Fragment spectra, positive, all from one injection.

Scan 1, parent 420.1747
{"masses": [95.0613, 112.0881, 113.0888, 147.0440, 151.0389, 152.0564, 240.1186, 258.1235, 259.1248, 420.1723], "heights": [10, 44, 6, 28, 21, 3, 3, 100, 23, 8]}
C20H26N3O7+; most likely C20H25N3O7 as [M+H]+. No structure assigned. Eluted at 73 s.
Annotated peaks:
95.0613 C5H7N2+
147.0440 C9H7O2+
151.0389 C8H7O3+
258.1235 C14H16N3O2+
420.1723 C20H26N3O7+ (precursor)
Ranked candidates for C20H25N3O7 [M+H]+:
O=C(C=Cc1ccccc1OC1OC(CO)C(O)C(O)C1O)NCCc1cnc[nH]1 (in silico) 9%
O=C(C=Cc1ccc(O)cc1)NCCc1cncn1C1OC(CO)C(O)C(O)C1O (in silico) 3%
other 88%

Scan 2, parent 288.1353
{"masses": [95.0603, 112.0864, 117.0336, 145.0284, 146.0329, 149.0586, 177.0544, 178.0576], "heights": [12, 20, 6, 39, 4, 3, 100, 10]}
The ion is C15H18N3O3+. Eluted at 105 s.
Annotated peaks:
95.0603 C5H7N2+
112.0864 C5H10N3+
117.0336 C8H5O+
145.0284 C9H5O2+
177.0544 C10H9O3+

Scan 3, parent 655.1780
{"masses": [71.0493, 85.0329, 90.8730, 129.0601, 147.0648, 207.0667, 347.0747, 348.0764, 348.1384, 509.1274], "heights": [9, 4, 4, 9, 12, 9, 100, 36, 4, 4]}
The ion is C29H35O17+. Likely class: Flavonoids. Eluted at 386 s.
Annotated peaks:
71.0493 C4H7O+
147.0648 C6H11O4+
207.0667 C11H11O4+
347.0747 C17H15O8+

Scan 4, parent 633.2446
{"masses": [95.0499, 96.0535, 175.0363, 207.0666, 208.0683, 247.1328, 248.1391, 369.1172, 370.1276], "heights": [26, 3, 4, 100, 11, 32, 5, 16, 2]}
C28H41O16+; most likely C28H40O16 as [M+H]+. No structure assigned. Eluted at 560 s.
Annotated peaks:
95.0499 C6H7O+
207.0666 C11H11O4+
247.1328 C15H19O3+
369.1172 C17H21O9+

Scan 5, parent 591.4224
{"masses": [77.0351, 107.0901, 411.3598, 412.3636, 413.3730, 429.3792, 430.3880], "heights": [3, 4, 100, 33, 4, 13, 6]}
C35H59O7+; most likely C35H58O7 as [M+H]+. No structure assigned. Eluted at 1216 s.
Annotated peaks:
411.3598 C29H47O+
413.3730 C29H49O+
Ranked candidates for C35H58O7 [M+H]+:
CCC(CCC(C)C1CCC2C3C(=O)C=C4CC(OC5OC(CO)C(O)C(O)C5O)CCC4(C)C3CCC12C)C(C)C 47%
other 53%

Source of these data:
Source: Eremophila humilis
Mass spectrometer: micrOTOF-Q II
Sample: material: leaf extract; phylogenetic clade: h10; setting: eremean
Data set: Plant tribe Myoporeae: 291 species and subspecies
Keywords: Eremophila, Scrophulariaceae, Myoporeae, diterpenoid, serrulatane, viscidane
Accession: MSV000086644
